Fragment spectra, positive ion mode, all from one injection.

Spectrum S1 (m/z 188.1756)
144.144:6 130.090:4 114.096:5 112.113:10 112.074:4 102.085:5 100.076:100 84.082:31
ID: Ion C9H22N3O+, likely [M+H]+ of C9H21N3O; structure open. (p = 0.94). Observed at 0.2 min.
Chance of each structure for C9H21N3O [M+H]+: N1-Acetylspermidine, CC(=O)NCCCNCCCCN, p=14%; N8-Acetylspermidine, CC(=O)NCCCCNCCCN, p=6%; other, p=80%

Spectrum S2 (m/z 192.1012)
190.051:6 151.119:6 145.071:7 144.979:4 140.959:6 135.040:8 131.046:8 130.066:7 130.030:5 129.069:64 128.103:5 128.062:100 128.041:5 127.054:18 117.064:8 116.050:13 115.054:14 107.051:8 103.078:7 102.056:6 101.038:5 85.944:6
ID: Fragments: 130.066 C9H8N+, 129.069 C10H9+, 127.054 C10H7+, 115.054 C9H7+, 102.056 C4H8NO2+, 101.038 C8H5+. Ion formula C11H14NO2+; adduct and structure open. (p = 0.98). Observed at 1.0 min.

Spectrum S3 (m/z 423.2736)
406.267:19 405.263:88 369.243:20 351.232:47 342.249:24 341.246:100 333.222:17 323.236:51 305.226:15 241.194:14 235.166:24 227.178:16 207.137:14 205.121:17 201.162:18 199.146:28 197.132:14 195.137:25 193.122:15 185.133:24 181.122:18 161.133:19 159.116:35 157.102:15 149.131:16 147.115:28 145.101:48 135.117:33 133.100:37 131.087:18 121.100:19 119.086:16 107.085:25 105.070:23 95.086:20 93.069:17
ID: Main product ions: 405.263 C24H37O5+, 341.246 C23H33O2+. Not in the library, but it fragments like 12-Ketolithocholic acid (CC(CCC(=O)O)C1CCC2C3CCC4CC(O)CCC4(C)C3CC(=O)C12C) offset by +31.9898 = +O2. Ion C24H39O6+, neutral C24H38O6. Treat the relationship as a lead only. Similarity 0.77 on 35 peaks. Observed at 5.1 min.

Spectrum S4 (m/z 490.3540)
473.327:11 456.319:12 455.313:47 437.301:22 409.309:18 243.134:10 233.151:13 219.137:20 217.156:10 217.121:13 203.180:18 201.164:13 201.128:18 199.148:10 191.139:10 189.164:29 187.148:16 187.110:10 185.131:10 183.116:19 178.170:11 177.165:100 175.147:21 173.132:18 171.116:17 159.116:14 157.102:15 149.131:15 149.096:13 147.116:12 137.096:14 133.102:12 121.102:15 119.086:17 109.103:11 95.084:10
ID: Fragment formulas: 219.137 C14H19O2+, 203.180 C15H23+, 189.164 C14H21+, 183.116 C14H15+, 177.165 C13H21+, 173.132 C13H17+. Ion C29H48NO5+, likely [M+NH4]+ of C29H44O5; structure open. (p = 0.92). Observed at 5.6 min.

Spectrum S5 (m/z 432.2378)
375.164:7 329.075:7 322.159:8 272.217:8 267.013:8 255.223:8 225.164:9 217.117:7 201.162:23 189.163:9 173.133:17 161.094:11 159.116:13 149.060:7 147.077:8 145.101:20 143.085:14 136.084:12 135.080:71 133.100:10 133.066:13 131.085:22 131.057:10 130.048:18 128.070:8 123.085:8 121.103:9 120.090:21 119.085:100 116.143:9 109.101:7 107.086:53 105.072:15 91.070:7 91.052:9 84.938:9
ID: Main product ions: 173.133 C13H17+, 145.101 C11H13+, 135.080 C9H11O+, 131.085 C10H11+, 119.085 C9H11+, 107.086 C8H11+. Ion formula C24H34NO6+; adduct and structure open. (p = 0.98). Observed at 5.7 min.

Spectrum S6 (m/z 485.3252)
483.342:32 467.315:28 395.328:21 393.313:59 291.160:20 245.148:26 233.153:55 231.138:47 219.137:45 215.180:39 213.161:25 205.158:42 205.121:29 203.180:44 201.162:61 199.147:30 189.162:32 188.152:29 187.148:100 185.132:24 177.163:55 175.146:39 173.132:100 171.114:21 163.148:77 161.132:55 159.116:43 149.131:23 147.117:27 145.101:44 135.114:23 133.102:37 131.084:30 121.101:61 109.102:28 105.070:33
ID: Fragments: 187.148 C14H19+, 173.132 C13H17+, 163.148 C12H19+. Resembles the [M+H]+ spectrum of a known compound (C=C(C)C1CCC2(C(=O)O)CCC3(C)C(CCC4C5(C)CCC(=O)C(C)(C)C5C(O)CC43C)C12, m/z 471.3469); the precursor differs by +O -H2. So [M+H]+ of C30H44O5. The link is tentative. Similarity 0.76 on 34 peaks. Observed at 6.0 min.

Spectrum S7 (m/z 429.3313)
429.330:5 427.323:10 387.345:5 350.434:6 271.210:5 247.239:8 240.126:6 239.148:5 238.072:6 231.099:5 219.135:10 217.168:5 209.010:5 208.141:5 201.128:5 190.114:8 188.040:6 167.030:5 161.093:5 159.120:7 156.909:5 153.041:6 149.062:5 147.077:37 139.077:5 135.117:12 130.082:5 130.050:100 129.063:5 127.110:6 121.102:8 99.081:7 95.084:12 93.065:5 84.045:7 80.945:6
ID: Fragments: 219.135 C9H19N2O4+, 147.077 C5H11N2O3+, 135.117 C10H15+, 130.050 C5H8NO3+, 121.102 C9H13+, 99.081 C6H11O+. Ion formula C23H45N2O5+; adduct and structure open. (p = 0.97). Observed at 6.0 min.

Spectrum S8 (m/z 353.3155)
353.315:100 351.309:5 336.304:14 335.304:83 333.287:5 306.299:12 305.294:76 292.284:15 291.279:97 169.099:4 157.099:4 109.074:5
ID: Fragment formulas: 335.304 C21H39N2O+, 291.279 C19H35N2+. Ion formula C21H41N2O2+; adduct and structure open. (p = 0.95). Observed at 6.0 min.

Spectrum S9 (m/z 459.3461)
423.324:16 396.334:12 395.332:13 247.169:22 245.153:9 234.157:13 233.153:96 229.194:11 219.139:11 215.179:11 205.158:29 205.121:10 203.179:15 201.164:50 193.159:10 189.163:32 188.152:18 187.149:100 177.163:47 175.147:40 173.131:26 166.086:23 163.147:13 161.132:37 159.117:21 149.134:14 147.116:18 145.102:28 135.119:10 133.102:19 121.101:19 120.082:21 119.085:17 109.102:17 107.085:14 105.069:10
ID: Main product ions: 233.153 C15H21O2+, 205.158 C14H21O+, 201.164 C15H21+, 187.149 C14H19+, 161.132 C12H17+, 159.117 C12H15+. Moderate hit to Platanic acid, CC(=O)C1CCC2(C(=O)O)CCC3(C)C(CCC4C5(C)CCC(O)C(C)(C)C5CCC43C)C12; C29H46O4 as [M+H]+. The formula is firmer than the structure. Class: Lipids and lipid-like molecules / Steroids and steroid derivatives. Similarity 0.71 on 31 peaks. Observed at 6.1 min.

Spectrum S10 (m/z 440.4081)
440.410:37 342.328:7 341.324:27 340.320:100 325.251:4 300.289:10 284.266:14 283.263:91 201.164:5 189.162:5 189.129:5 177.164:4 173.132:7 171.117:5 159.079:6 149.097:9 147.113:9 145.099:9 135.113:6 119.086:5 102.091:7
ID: Fragment formulas: 340.320 C21H42NO2+, 300.289 C18H38NO2+, 283.263 C18H35O2+, 102.091 C5H12NO+. Ion C27H54NO3+, likely [M+H]+ of C27H53NO3; structure open. Class: Fatty Acyls. (p = 0.92). Observed at 7.0 min.
Chance of each structure for C27H53NO3 [M+H]+: CCCCCCCCCCCCCCCC(=O)OCCN1C(C)(C)CC(O)CC1(C)C (in silico), p=21%; other, p=79%

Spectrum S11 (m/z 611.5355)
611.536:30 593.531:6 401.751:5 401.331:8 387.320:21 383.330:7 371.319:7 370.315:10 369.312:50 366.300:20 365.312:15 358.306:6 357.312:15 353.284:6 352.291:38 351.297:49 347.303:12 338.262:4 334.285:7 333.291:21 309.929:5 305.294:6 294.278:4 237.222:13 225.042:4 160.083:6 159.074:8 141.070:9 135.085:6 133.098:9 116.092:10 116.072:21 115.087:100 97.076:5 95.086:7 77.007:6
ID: Fragment formulas: 369.312 C21H41N2O3+, 366.300 C22H40NO3+, 333.291 C21H37N2O+, 115.087 C5H11N2O+. Ion C36H71N2O5+, likely [M+H]+ of C36H70N2O5; structure open. Class: Carboxylic acids and derivatives. (p = 0.95). Observed at 8.8 min.
Chance of each structure for C36H70N2O5 [M+H]+: CCCCCCCCCCCCCC(CC(=O)NC(CCCN)C(=O)O)OC(=O)CCCCCCCCCCCC(C)C (in silico), p=8%; CCCCCCCCCCCCCCC(=O)OC(CCCCCCCCCCCCC)CC(=O)NC(CCCN)C(=O)O (in silico), p=3%; CC(C)CCCCCCCCCCCC(=O)OC(CCCCCCCCCCC(C)C)CC(=O)NC(CCCN)C(=O)O (in silico), p=3%; other, p=86%

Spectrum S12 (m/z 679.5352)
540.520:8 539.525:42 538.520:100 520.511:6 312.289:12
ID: Peaks explained: 538.520 C34H68NO3+, 312.289 C19H38NO2+. Ion C36H76N2O7P+, likely [M+H]+ of C36H75N2O7P; structure open. Class: Organic phosphoric acids and derivatives. (p = 0.96). Observed at 9.1 min.

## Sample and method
Organism or sample type: Mus musculus
Instrument: impact
Extract: methanol-water (1:1)
Method: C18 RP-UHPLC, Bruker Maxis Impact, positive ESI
Material: caecum tissue
Health: healthy
Project: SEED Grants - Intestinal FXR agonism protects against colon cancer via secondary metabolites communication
Tags: SEED Grants, Mouse, GNPS, Metabolomics
